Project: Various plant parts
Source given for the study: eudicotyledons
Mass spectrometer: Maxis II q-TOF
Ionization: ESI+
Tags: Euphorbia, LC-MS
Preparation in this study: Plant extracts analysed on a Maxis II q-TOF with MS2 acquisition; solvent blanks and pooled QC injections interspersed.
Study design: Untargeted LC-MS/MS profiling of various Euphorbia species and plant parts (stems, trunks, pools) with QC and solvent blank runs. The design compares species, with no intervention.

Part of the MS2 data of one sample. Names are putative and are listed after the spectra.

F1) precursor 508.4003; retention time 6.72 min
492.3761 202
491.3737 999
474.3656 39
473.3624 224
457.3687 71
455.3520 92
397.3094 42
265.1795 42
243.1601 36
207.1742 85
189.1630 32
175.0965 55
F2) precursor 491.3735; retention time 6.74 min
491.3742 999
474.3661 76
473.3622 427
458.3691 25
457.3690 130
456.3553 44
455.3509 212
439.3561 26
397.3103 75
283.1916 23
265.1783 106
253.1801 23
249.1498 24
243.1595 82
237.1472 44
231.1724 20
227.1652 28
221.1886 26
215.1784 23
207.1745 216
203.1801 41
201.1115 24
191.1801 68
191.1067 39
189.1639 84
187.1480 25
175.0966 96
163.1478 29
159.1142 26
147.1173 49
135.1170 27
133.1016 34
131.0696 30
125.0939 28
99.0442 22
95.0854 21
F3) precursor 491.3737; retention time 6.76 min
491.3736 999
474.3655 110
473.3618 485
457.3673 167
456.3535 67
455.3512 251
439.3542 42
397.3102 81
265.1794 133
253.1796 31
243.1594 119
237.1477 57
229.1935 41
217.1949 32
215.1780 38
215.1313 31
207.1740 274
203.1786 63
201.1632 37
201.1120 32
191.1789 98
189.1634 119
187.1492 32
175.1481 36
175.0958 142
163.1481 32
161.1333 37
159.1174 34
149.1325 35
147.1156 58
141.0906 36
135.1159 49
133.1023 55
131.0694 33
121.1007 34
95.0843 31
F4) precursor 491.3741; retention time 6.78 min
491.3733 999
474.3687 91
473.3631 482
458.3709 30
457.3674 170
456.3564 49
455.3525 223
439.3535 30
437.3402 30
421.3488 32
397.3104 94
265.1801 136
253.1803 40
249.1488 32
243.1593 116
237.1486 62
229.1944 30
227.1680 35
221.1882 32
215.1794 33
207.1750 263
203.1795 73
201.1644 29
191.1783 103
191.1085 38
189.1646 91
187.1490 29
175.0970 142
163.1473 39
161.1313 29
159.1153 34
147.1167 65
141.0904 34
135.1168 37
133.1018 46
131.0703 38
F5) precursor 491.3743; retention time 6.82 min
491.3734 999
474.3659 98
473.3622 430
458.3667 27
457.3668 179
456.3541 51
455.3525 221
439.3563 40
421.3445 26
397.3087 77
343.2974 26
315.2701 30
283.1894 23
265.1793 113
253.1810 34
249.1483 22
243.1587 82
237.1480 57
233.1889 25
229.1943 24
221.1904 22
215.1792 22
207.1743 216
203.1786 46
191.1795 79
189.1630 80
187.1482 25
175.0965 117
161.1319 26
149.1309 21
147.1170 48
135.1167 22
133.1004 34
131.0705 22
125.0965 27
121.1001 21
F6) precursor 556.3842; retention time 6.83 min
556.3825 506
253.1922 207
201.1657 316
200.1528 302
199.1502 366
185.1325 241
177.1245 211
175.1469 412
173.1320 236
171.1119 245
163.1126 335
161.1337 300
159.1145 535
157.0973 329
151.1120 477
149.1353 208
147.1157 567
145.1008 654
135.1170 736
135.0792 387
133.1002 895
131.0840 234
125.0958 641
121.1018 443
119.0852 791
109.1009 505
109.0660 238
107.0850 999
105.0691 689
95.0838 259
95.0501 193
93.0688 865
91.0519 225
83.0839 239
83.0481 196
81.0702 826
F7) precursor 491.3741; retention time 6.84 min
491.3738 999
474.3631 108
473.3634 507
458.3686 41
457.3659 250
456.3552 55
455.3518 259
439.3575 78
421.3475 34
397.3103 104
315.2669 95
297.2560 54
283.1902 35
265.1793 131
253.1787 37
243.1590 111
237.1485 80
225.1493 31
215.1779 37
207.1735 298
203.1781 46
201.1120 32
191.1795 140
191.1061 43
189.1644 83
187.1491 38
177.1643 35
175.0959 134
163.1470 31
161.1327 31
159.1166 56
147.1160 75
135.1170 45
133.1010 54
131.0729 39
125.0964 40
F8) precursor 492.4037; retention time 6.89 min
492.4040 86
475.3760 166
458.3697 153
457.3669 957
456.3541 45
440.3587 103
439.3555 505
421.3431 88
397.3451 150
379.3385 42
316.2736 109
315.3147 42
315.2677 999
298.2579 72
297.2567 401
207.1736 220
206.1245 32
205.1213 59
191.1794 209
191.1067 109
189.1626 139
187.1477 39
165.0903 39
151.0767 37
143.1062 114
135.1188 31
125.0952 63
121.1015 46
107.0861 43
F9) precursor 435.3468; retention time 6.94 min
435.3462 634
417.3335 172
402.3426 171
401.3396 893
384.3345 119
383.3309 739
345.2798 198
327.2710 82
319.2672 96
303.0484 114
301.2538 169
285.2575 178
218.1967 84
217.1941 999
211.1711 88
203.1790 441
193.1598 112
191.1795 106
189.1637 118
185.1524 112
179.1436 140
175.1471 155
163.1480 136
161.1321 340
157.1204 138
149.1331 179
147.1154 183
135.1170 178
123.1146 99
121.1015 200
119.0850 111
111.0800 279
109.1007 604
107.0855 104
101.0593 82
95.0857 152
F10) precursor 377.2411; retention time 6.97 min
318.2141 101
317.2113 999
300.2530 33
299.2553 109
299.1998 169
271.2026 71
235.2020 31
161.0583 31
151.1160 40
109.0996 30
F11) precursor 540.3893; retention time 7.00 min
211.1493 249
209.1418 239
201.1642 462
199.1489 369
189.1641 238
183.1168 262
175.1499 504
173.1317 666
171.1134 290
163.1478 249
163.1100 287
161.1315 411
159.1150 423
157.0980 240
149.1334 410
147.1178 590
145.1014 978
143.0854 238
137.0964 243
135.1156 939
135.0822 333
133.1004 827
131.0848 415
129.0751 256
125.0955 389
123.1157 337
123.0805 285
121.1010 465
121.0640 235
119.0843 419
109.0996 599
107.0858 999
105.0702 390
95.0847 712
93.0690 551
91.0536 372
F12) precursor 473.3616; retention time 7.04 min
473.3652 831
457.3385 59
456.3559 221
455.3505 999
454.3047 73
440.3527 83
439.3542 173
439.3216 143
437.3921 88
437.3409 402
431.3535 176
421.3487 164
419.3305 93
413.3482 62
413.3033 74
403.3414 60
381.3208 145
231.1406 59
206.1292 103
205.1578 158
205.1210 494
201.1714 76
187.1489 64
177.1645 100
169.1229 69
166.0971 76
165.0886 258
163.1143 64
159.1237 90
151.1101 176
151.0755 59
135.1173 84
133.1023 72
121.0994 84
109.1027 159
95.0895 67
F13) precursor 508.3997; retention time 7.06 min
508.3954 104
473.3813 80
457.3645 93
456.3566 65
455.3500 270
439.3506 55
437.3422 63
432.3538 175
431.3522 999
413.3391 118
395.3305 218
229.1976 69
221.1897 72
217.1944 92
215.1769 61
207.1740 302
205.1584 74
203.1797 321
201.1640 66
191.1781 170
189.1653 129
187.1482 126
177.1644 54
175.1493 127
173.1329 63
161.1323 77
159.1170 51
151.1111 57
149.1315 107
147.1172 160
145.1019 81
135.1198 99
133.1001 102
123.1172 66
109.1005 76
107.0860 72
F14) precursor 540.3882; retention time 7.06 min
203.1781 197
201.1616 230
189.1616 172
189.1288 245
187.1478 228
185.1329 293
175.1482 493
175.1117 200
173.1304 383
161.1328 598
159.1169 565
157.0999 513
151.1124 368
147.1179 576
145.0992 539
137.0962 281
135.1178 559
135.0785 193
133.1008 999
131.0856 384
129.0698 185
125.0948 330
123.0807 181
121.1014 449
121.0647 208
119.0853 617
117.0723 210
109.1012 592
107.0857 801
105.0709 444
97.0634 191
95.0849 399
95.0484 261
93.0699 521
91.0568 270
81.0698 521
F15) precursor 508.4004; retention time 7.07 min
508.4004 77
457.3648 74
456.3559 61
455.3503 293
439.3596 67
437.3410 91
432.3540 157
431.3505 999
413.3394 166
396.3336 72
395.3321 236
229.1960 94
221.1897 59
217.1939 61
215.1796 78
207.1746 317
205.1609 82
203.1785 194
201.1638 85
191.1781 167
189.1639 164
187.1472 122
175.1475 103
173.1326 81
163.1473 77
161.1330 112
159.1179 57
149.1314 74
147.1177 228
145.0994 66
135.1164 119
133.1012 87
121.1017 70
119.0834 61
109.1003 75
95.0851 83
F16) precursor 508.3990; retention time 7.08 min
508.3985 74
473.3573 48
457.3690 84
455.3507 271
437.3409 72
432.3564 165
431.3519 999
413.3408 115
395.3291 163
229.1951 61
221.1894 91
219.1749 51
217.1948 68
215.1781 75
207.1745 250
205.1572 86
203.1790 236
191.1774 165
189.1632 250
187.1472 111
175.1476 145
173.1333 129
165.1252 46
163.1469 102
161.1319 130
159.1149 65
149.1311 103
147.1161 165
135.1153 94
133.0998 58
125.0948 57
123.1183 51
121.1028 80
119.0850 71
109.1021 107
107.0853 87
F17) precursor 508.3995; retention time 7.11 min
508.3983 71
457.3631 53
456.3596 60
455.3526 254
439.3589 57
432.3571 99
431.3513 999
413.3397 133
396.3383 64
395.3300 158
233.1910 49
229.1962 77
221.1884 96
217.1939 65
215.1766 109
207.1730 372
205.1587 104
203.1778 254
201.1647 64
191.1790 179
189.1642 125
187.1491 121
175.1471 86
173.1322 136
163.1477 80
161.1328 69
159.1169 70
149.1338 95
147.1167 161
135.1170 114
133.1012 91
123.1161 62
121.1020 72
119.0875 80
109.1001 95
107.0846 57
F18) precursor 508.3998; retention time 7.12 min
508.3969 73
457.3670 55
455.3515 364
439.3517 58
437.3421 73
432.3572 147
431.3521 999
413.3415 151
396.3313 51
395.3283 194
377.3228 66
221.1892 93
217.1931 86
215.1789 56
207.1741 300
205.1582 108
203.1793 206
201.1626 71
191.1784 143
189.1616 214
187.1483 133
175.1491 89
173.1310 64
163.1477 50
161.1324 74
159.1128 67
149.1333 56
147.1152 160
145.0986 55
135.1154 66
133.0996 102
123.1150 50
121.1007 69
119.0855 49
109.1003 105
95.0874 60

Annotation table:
F1 (508.4003): Likely formula C30H50O5 ([M+NH4]+, ion C30H54NO5+).
Annotated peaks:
- m/z 175.0965 C8H15O4+
- m/z 207.1742 C14H23O+
- m/z 265.1795 C16H25O3+
- m/z 397.3094 C27H41O2+ (loss of C3H13NO3)
- m/z 455.3520 C30H47O3+ (loss of 2 H2O + NH3)
- m/z 473.3624 C30H49O4+ (loss of H2O + NH3)
- m/z 491.3737 C30H51O5+ (loss of NH3)
F2 (491.3735): Best ion formula, uncertain: C30H51O5+.
Annotated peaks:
- m/z 95.0854 C7H11+
- m/z 99.0442 C5H7O2+
- m/z 131.0696 C6H11O3+
- m/z 175.0966 C8H15O4+
- m/z 187.1480 C14H19+
- m/z 189.1639 C14H21+
- m/z 191.1067 C12H15O2+
- m/z 191.1801 C14H23+
- m/z 201.1115 C10H17O4+
- m/z 207.1745 C14H23O+
- m/z 215.1784 C16H23+
- m/z 243.1595 C13H23O4+
- m/z 253.1801 C15H25O3+
- m/z 283.1916 C16H27O4+
- m/z 397.3103 C27H41O2+ (loss of C3H10O3)
- m/z 455.3509 C30H47O3+ (loss of 2 H2O)
- m/z 473.3622 C30H49O4+ (loss of H2O)
- m/z 491.3742 precursor
F3 (491.3737): Best ion formula, uncertain: C30H51O5+.
Annotated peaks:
- m/z 131.0694 C6H11O3+
- m/z 141.0906 C8H13O2+
- m/z 175.0958 C8H15O4+
- m/z 189.1634 C14H21+
- m/z 191.1789 C14H23+
- m/z 201.1120 C10H17O4+
- m/z 201.1632 C15H21+
- m/z 207.1740 C14H23O+
- m/z 217.1949 C16H25+
- m/z 237.1477 C14H21O3+
- m/z 243.1594 C13H23O4+
- m/z 253.1796 C15H25O3+
- m/z 265.1794 C16H25O3+
- m/z 397.3102 C27H41O2+ (loss of C3H10O3)
- m/z 455.3512 C30H47O3+ (loss of 2 H2O)
- m/z 473.3618 C30H49O4+ (loss of H2O)
- m/z 491.3736 precursor
F4 (491.3741): Best ion formula, uncertain: C30H51O5+.
Annotated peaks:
- m/z 131.0703 C6H11O3+
- m/z 141.0904 C8H13O2+
- m/z 175.0970 C8H15O4+
- m/z 187.1490 C14H19+
- m/z 189.1646 C14H21+
- m/z 201.1644 C15H21+
- m/z 207.1750 C14H23O+
- m/z 215.1794 C16H23+
- m/z 229.1944 C17H25+
- m/z 237.1486 C14H21O3+
- m/z 243.1593 C13H23O4+
- m/z 249.1488 C15H21O3+
- m/z 253.1803 C15H25O3+
- m/z 265.1801 C16H25O3+
- m/z 397.3104 C27H41O2+ (loss of C3H10O3)
- m/z 437.3402 C30H45O2+ (loss of 3 H2O)
- m/z 455.3525 C30H47O3+ (loss of 2 H2O)
- m/z 473.3631 C30H49O4+ (loss of H2O)
- m/z 491.3733 precursor
F5 (491.3743): Best ion formula, uncertain: C30H51O5+.
Annotated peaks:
- m/z 125.0965 C8H13O+
- m/z 131.0705 C6H11O3+
- m/z 175.0965 C8H15O4+
- m/z 187.1482 C14H19+
- m/z 189.1630 C14H21+
- m/z 191.1795 C14H23+
- m/z 207.1743 C14H23O+
- m/z 215.1792 C16H23+
- m/z 221.1904 C15H25O+
- m/z 229.1943 C17H25+
- m/z 233.1889 C16H25O+
- m/z 237.1480 C14H21O3+
- m/z 243.1587 C13H23O4+
- m/z 249.1483 C15H21O3+
- m/z 265.1793 C16H25O3+
- m/z 283.1894 C16H27O4+
- m/z 397.3087 C27H41O2+ (loss of C3H10O3)
- m/z 455.3525 C30H47O3+ (loss of 2 H2O)
- m/z 473.3622 C30H49O4+ (loss of H2O)
- m/z 491.3734 precursor
F6 (556.3842): Likely formula C30H50O8 ([M+NH4]+, ion C30H54NO8+). Class: Prenol lipids.
Annotated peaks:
- m/z 81.0702 C6H9+
- m/z 83.0481 C5H7O+
- m/z 95.0501 C6H7O+
- m/z 105.0691 C8H9+
- m/z 107.0850 C8H11+
- m/z 109.1009 C8H13+
- m/z 119.0852 C9H11+
- m/z 125.0958 C8H13O+
- m/z 145.1008 C11H13+
- m/z 151.1120 C10H15O+
- m/z 163.1126 C11H15O+
- m/z 173.1320 C13H17+
- m/z 185.1325 C14H17+
- m/z 556.3825 precursor
F7 (491.3741): Best ion formula, uncertain: C30H51O5+.
Annotated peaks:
- m/z 125.0964 C8H13O+
- m/z 175.0959 C8H15O4+
- m/z 177.1643 C13H21+
- m/z 189.1644 C14H21+
- m/z 191.1061 C12H15O2+
- m/z 191.1795 C14H23+
- m/z 201.1120 C10H17O4+
- m/z 207.1735 C14H23O+
- m/z 225.1493 C13H21O3+
- m/z 237.1485 C14H21O3+
- m/z 243.1590 C13H23O4+
- m/z 253.1787 C15H25O3+
- m/z 265.1793 C16H25O3+
- m/z 283.1902 C16H27O4+
- m/z 315.2669 C22H35O+ (loss of C8H16O4)
- m/z 397.3103 C27H41O2+ (loss of C3H10O3)
- m/z 455.3518 C30H47O3+ (loss of 2 H2O)
- m/z 473.3634 C30H49O4+ (loss of H2O)
- m/z 491.3738 precursor
F8 (492.4037): Likely formula C30H50O4 ([M+NH4]+, ion C30H54NO4+).
Annotated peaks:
- m/z 107.0861 C8H11+
- m/z 125.0952 C8H13O+
- m/z 143.1062 C8H15O2+
- m/z 191.1067 C12H15O2+
- m/z 191.1794 C14H23+
- m/z 205.1213 C13H17O2+
- m/z 207.1736 C14H23O+
- m/z 315.2677 C22H35O+ (loss of C8H19NO3)
- m/z 397.3451 C28H45O+ (loss of C2H9NO3)
- m/z 439.3555 C30H47O2+ (loss of 2 H2O + NH3)
- m/z 457.3669 C30H49O3+ (loss of H2O + NH3)
- m/z 475.3760 C30H51O4+ (loss of NH3)
- m/z 492.4040 precursor
F9 (435.3468): The ion is C27H47O4+.
Annotated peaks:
- m/z 95.0857 C7H11+
- m/z 101.0593 C5H9O2+
- m/z 107.0855 C8H11+
- m/z 109.1007 C8H13+
- m/z 111.0800 C7H11O+
- m/z 119.0850 C9H11+
- m/z 179.1436 C12H19O+
- m/z 189.1637 C14H21+
- m/z 191.1795 C14H23+
- m/z 217.1941 C16H25+
- m/z 285.2575 C21H33+ (loss of C6H14O4)
- m/z 301.2538 C21H33O+ (loss of C6H14O3)
- m/z 345.2798 C23H37O2+ (loss of C4H10O2)
- m/z 435.3462 precursor
F10 (377.2411): Unknown.
F11 (540.3893): The ion is C30H54NO7+.
Annotated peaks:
- m/z 91.0536 C7H7+
- m/z 93.0690 C7H9+
- m/z 95.0847 C7H11+
- m/z 105.0702 C8H9+
- m/z 107.0858 C8H11+
- m/z 121.0640 C8H9O+
- m/z 123.0805 C8H11O+
- m/z 125.0955 C8H13O+
- m/z 131.0848 C10H11+
- m/z 137.0964 C9H13O+
- m/z 143.0854 C11H11+
- m/z 145.1014 C11H13+
- m/z 173.1317 C13H17+
- m/z 183.1168 C14H15+
- m/z 189.1641 C14H21+
- m/z 199.1489 C15H19+
- m/z 201.1642 C15H21+
- m/z 209.1418 C12H19NO2+•
F12 (473.3616): The ion is C30H49O4+.
Annotated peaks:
- m/z 151.0755 C9H11O2+
- m/z 169.1229 C10H17O2+
- m/z 177.1645 C13H21+
- m/z 187.1489 C14H19+
- m/z 205.1578 C14H21O+
- m/z 206.1292 C13H18O2+•
- m/z 413.3033 C27H41O3+ (loss of C3H8O)
- m/z 419.3305 C30H43O+ (loss of 3 H2O)
- m/z 431.3535 C28H47O3+ (loss of C2H2O)
- m/z 437.3409 C30H45O2+ (loss of 2 H2O)
- m/z 439.3216 C29H43O3+ (loss of CH6O)
- m/z 455.3505 C30H47O3+ (loss of H2O)
- m/z 473.3652 precursor
F13 (508.3997): Likely formula C30H50O5 ([M+NH4]+, ion C30H54NO5+).
Annotated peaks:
- m/z 107.0860 C8H11+
- m/z 109.1005 C8H13+
- m/z 145.1019 C11H13+
- m/z 151.1111 C10H15O+
- m/z 173.1329 C13H17+
- m/z 177.1644 C13H21+
- m/z 187.1482 C14H19+
- m/z 201.1640 C15H21+
- m/z 205.1584 C14H21O+
- m/z 207.1740 C14H23O+
- m/z 217.1944 C16H25+
- m/z 221.1897 C15H25O+
- m/z 395.3305 C28H43O+ (loss of C2H11NO4)
- m/z 431.3522 C28H47O3+ (loss of C2H7NO2)
- m/z 437.3422 C30H45O2+ (loss of H9NO3)
- m/z 455.3500 C30H47O3+ (loss of 2 H2O + NH3)
- m/z 508.3954 precursor
F14 (540.3882): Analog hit: a known compound | C=C1C(OC2OCC(O)C(O)C2O)CC2C(C)(C)C(O)CCC2(C)C1CCC(C)=CCO | [M+NH4]+ | delta +68.0626 | +C5H8. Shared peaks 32, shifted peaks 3. That gives C30H50O7 ([M+NH4]+). The link is tentative.
Annotated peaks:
- m/z 81.0698 C6H9+
- m/z 93.0699 C7H9+
- m/z 95.0849 C7H11+
- m/z 107.0857 C8H11+
- m/z 109.1012 C8H13+
- m/z 119.0853 C9H11+
- m/z 129.0698 C10H9+
- m/z 131.0856 C10H11+
- m/z 137.0962 C9H13O+
- m/z 185.1329 C14H17+
- m/z 187.1478 C14H19+
F15 (508.4004): Likely formula C30H50O5 ([M+NH4]+, ion C30H54NO5+).
Annotated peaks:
- m/z 95.0851 C7H11+
- m/z 109.1003 C8H13+
- m/z 173.1326 C13H17+
- m/z 187.1472 C14H19+
- m/z 189.1639 C14H21+
- m/z 201.1638 C15H21+
- m/z 207.1746 C14H23O+
- m/z 215.1796 C16H23+
- m/z 221.1897 C15H25O+
- m/z 229.1960 C17H25+
- m/z 395.3321 C28H43O+ (loss of C2H11NO4)
- m/z 431.3505 C28H47O3+ (loss of C2H7NO2)
- m/z 437.3410 C30H45O2+ (loss of H9NO3)
- m/z 455.3503 C30H47O3+ (loss of 2 H2O + NH3)
- m/z 508.4004 precursor
F16 (508.3990): Likely formula C30H50O5 ([M+NH4]+, ion C30H54NO5+).
Annotated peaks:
- m/z 107.0853 C8H11+
- m/z 109.1021 C8H13+
- m/z 119.0850 C9H11+
- m/z 173.1333 C13H17+
- m/z 187.1472 C14H19+
- m/z 189.1632 C14H21+
- m/z 207.1745 C14H23O+
- m/z 217.1948 C16H25+
- m/z 219.1749 C15H23O+
- m/z 221.1894 C15H25O+
- m/z 229.1951 C17H25+
- m/z 395.3291 C28H43O+ (loss of C2H11NO4)
- m/z 413.3408 C28H45O2+ (loss of C2H9NO3)
- m/z 431.3519 C28H47O3+ (loss of C2H7NO2)
- m/z 437.3409 C30H45O2+ (loss of H9NO3)
- m/z 455.3507 C30H47O3+ (loss of 2 H2O + NH3)
- m/z 508.3985 precursor
F17 (508.3995): Likely formula C30H50O5 ([M+NH4]+, ion C30H54NO5+).
Annotated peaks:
- m/z 107.0846 C8H11+
- m/z 173.1322 C13H17+
- m/z 189.1642 C14H21+
- m/z 191.1790 C14H23+
- m/z 201.1647 C15H21+
- m/z 205.1587 C14H21O+
- m/z 233.1910 C16H25O+
- m/z 395.3300 C28H43O+ (loss of C2H11NO4)
- m/z 413.3397 C28H45O2+ (loss of C2H9NO3)
- m/z 431.3513 C28H47O3+ (loss of C2H7NO2)
- m/z 455.3526 C30H47O3+ (loss of 2 H2O + NH3)
- m/z 508.3983 precursor
F18 (508.3998): Likely formula C30H50O5 ([M+NH4]+, ion C30H54NO5+).
Annotated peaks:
- m/z 109.1003 C8H13+
- m/z 119.0855 C9H11+
- m/z 187.1483 C14H19+
- m/z 191.1784 C14H23+
- m/z 205.1582 C14H21O+
- m/z 207.1741 C14H23O+
- m/z 215.1789 C16H23+
- m/z 221.1892 C15H25O+
- m/z 413.3415 C28H45O2+ (loss of C2H9NO3)
- m/z 431.3521 C28H47O3+ (loss of C2H7NO2)
- m/z 437.3421 C30H45O2+ (loss of H9NO3)
- m/z 455.3515 C30H47O3+ (loss of 2 H2O + NH3)
- m/z 508.3969 precursor
